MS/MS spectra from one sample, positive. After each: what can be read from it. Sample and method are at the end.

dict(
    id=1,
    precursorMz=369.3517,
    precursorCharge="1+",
    peakList=[(369.351, 100, "C27H45+ precursor"), (215.180, 17, "C16H23+ (loss of C11H22)"), (175.148, 26, "C13H19+ (loss of C14H26)"), (161.132, 61, "C12H17+"), (149.132, 25, "C11H17+"), (147.117, 70, "C11H15+"), (135.117, 55, "C10H15+"), (133.101, 19, "C10H13+"), (123.117, 14, "C9H15+"), (121.101, 24, "C9H13+"), (119.086, 18, "C9H11+"), (111.117, 14, "C8H15+"), (109.101, 58, "C8H13+"), (107.086, 20, "C8H11+"), (105.070, 14, "C8H9+"), (97.101, 16, "C7H13+"), (95.085, 59, "C7H11+"), (93.070, 16, "C7H9+"), (83.086, 16, "C6H11+"), (81.070, 40, "C6H9+"), (71.086, 14, "C5H11+"), (57.070, 14, "C4H9+")]
)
Ion formula C27H45+; adduct and structure open. Likely class: Steroids and steroid derivatives. Estimated probability 1.00. tR 67 s.

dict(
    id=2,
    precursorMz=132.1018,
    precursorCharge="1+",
    peakList=[(122.019, 21), (113.964, 12), (99.003, 10), (90.948, 12), (86.096, 100, "C5H12N+ (loss of CH2O2)"), (72.937, 18), (69.070, 6, "C5H9+ (loss of CH5NO2)")]
)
Ion C6H14NO2+, likely [M+H]+ of C6H13NO2; structure open. Estimated probability 0.98. tR 83 s.
Structure candidates for C6H13NO2 [M+H]+, most likely first: Leucine, CC(C)CC(N)C(=O)O (0.29) | Isoleucine, CCC(C)C(N)C(=O)O (0.12) | Norleucine, CCCCC(N)C(=O)O (0.05) | other (0.54)

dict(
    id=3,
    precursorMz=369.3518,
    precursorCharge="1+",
    peakList=[(369.352, 100, "C27H45+ precursor"), (243.211, 9, "C18H27+ (loss of C9H18)"), (229.196, 7, "C17H25+ (loss of C10H20)"), (201.165, 9, "C15H21+ (loss of C12H24)"), (175.148, 28, "C13H19+ (loss of C14H26)"), (163.149, 18, "C12H19+"), (161.132, 73, "C12H17+"), (149.133, 9, "C11H17+"), (147.117, 74, "C11H15+"), (135.117, 52, "C10H15+"), (133.101, 17, "C10H13+"), (123.117, 18, "C9H15+"), (121.101, 22, "C9H13+"), (111.117, 8, "C8H15+"), (109.101, 46, "C8H13+"), (107.086, 17, "C8H11+"), (97.101, 21, "C7H13+"), (95.085, 52, "C7H11+"), (93.070, 15, "C7H9+"), (83.086, 33, "C6H11+"), (81.070, 42, "C6H9+"), (67.055, 7, "C5H7+")]
)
Ion formula C27H45+; adduct and structure open. Estimated probability 1.00. tR 97 s.

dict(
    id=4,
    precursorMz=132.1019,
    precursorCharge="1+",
    peakList=[(122.019, 20), (113.964, 12), (99.003, 11), (90.948, 10), (86.097, 100, "C5H12N+ (loss of CH2O2)"), (72.937, 20), (69.070, 5, "C5H9+ (loss of CH5NO2)")]
)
Ion C6H14NO2+, likely [M+H]+ of C6H13NO2; structure open. Estimated probability 0.98. tR 117 s.
Structure candidates for C6H13NO2 [M+H]+, most likely first: Leucine, CC(C)CC(N)C(=O)O (0.29) | Isoleucine, CCC(C)C(N)C(=O)O (0.12) | Norleucine, CCCCC(N)C(=O)O (0.05) | other (0.54)

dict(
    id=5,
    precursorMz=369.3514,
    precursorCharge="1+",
    peakList=[(369.351, 100, "C27H45+ precursor"), (233.226, 8, "C17H29+ (loss of C10H16)"), (203.180, 15, "C15H23+ (loss of C12H22)"), (175.148, 22, "C13H19+ (loss of C14H26)"), (161.132, 47, "C12H17+"), (149.133, 14, "C11H17+"), (147.117, 53, "C11H15+"), (135.117, 37, "C10H15+"), (133.101, 17, "C10H13+"), (123.117, 18, "C9H15+"), (121.101, 16, "C9H13+"), (119.086, 6, "C9H11+"), (109.101, 29, "C8H13+"), (107.085, 19, "C8H11+"), (105.070, 14, "C8H9+"), (97.101, 17, "C7H13+"), (95.086, 34, "C7H11+"), (83.086, 19, "C6H11+"), (81.070, 21, "C6H9+"), (71.086, 8, "C5H11+"), (69.070, 8, "C5H9+"), (57.070, 7, "C4H9+")]
)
Ion formula C27H45+; adduct and structure open. Estimated probability 1.00. tR 128 s.

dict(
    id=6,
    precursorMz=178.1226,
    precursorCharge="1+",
    peakList=[(178.123, 100, "C11H16NO+ precursor"), (155.975, 7), (132.080, 2, "C9H10N+ (loss of C2H6O)"), (131.974, 3), (119.049, 44, "C8H7O+ (loss of C3H9N)"), (91.054, 11, "C7H7+ (loss of C4H9NO)"), (88.022, 12), (58.066, 17, "C3H8N+ (loss of C8H8O)"), (56.965, 2)]
)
Ion formula C11H16NO+; adduct and structure open. Estimated probability 1.00. tR 167 s.
Structure candidates for C11H16NO [M]+, most likely first: trimethyl(phenacyl)azanium, C[N+](C)(C)CC(=O)c1ccccc1 (0.23) | (3-formylphenyl)methyl-trimethylazanium, C[N+](C)(C)Cc1cccc(C=O)c1 (0.18) | (2-formylphenyl)methyl-trimethylazanium, C[N+](C)(C)Cc1ccccc1C=O (0.17) | (4-formylphenyl)methyl-trimethylazanium, C[N+](C)(C)Cc1ccc(C=O)cc1 (0.04) | other (0.38)

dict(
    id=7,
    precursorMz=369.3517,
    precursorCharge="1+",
    peakList=[(369.353, 100, "C27H45+ precursor"), (189.164, 10, "C14H21+ (loss of C13H24)"), (175.148, 27, "C13H19+ (loss of C14H26)"), (163.148, 11, "C12H19+"), (161.133, 55, "C12H17+"), (149.132, 15, "C11H17+"), (147.117, 81, "C11H15+"), (135.117, 54, "C10H15+"), (133.101, 9, "C10H13+"), (123.117, 30, "C9H15+"), (121.102, 22, "C9H13+"), (119.085, 16, "C9H11+"), (109.101, 57, "C8H13+"), (97.101, 14, "C7H13+"), (95.085, 56, "C7H11+"), (93.070, 13, "C7H9+"), (91.054, 10, "C7H7+"), (90.977, 12), (83.086, 16, "C6H11+"), (81.070, 52, "C6H9+"), (71.086, 11, "C5H11+"), (69.070, 12, "C5H9+")]
)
Ion formula C27H45+; adduct and structure open. Estimated probability 1.00. tR 189 s.

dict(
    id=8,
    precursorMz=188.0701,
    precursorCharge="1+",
    peakList=[(188.071, 100, "C11H10NO2+ precursor"), (174.055, 12, "C10H8NO2+ (loss of CH2)"), (170.060, 13, "C11H8NO+ (loss of H2O)"), (161.079, 4), (160.076, 91, "C10H10NO+ (loss of CO)"), (146.060, 4, "C9H8NO+ (loss of C2H2O)"), (145.052, 4), (130.065, 13, "C9H8N+ (loss of C2H2O2)"), (88.952, 4), (88.022, 14), (84.960, 7), (83.086, 5)]
)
Ion formula C11H10NO2+; adduct and structure open. Estimated probability 0.99. tR 216 s.

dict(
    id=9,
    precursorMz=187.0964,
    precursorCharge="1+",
    peakList=[(187.097, 62, "C9H15O4+ precursor"), (181.951, 12), (163.940, 18), (147.065, 22, "C6H11O4+ (loss of C3H4)"), (129.055, 82, "C6H9O3+ (loss of C3H6O)"), (128.951, 12), (126.055, 11), (123.945, 15), (123.117, 13), (123.080, 12, "C8H11O+ (loss of CH2O2 + H2O)"), (119.975, 17), (111.044, 100, "C6H7O2+ (loss of C3H8O2)"), (105.935, 13), (101.060, 96, "C5H9O2+ (loss of C4H6O2)"), (95.086, 11, "C7H11+ (loss of C2H4O4)"), (90.948, 15), (88.022, 28), (85.029, 9, "C4H5O2+ (loss of C5H10O2)"), (84.960, 30), (83.049, 33, "C5H7O+ (loss of C4H8O3)"), (55.935, 22), (55.055, 31, "C4H7+ (loss of C5H8O4)")]
)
Ion formula C9H15O4+; adduct and structure open. Estimated probability 0.99. tR 224 s.
Structure candidates for C9H14O4 [M+H]+, most likely first: 2-methyl-1,4-dioxecane-5,10-dione, CC1COC(=O)CCCCC(=O)O1 (0.15) | 2-ethyl-1,3-dioxonane-4,9-dione, CCC1OC(=O)CCCCC(=O)O1 (0.04) | CC1(C)OC(=O)CCCCC(=O)O1 (in silico) (0.04) | other (0.77)

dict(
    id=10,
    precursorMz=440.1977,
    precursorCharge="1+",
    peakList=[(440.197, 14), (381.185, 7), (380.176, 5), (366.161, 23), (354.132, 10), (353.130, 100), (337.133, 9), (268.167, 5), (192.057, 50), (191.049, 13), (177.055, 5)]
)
Unassigned. tR 226 s.

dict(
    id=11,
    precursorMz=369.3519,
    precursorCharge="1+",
    peakList=[(369.351, 100, "C27H45+ precursor"), (288.039, 9), (259.241, 9), (189.164, 13, "C14H21+ (loss of C13H24)"), (175.148, 32, "C13H19+ (loss of C14H26)"), (161.132, 69, "C12H17+"), (149.133, 28, "C11H17+"), (147.117, 56, "C11H15+"), (135.117, 45, "C10H15+"), (133.102, 12, "C10H13+"), (123.117, 14, "C9H15+"), (121.101, 12, "C9H13+"), (111.117, 10, "C8H15+"), (109.101, 49, "C8H13+"), (107.085, 16, "C8H11+"), (105.070, 10, "C8H9+"), (97.101, 9, "C7H13+"), (95.085, 50, "C7H11+"), (93.070, 10, "C7H9+"), (83.086, 14, "C6H11+"), (81.070, 46, "C6H9+"), (69.070, 14, "C5H9+")]
)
Ion formula C27H45+; adduct and structure open. Estimated probability 1.00. tR 227 s.

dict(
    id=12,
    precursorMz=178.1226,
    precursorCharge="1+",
    peakList=[(178.123, 100, "C11H16NO+ precursor"), (155.975, 3), (146.961, 3), (128.951, 3), (119.049, 57, "C8H7O+ (loss of C3H9N)"), (91.054, 13, "C7H7+ (loss of C4H9NO)"), (88.022, 11), (58.066, 21, "C3H8N+ (loss of C8H8O)")]
)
Ion formula C11H16NO+; adduct and structure open. Estimated probability 1.00. tR 231 s.
Structure candidates for C11H16NO [M]+, most likely first: (3-formylphenyl)methyl-trimethylazanium, C[N+](C)(C)Cc1cccc(C=O)c1 (0.34) | (2-formylphenyl)methyl-trimethylazanium, C[N+](C)(C)Cc1ccccc1C=O (0.27) | trimethyl(phenacyl)azanium, C[N+](C)(C)CC(=O)c1ccccc1 (0.16) | (4-formylphenyl)methyl-trimethylazanium, C[N+](C)(C)Cc1ccc(C=O)cc1 (0.04) | other (0.19)
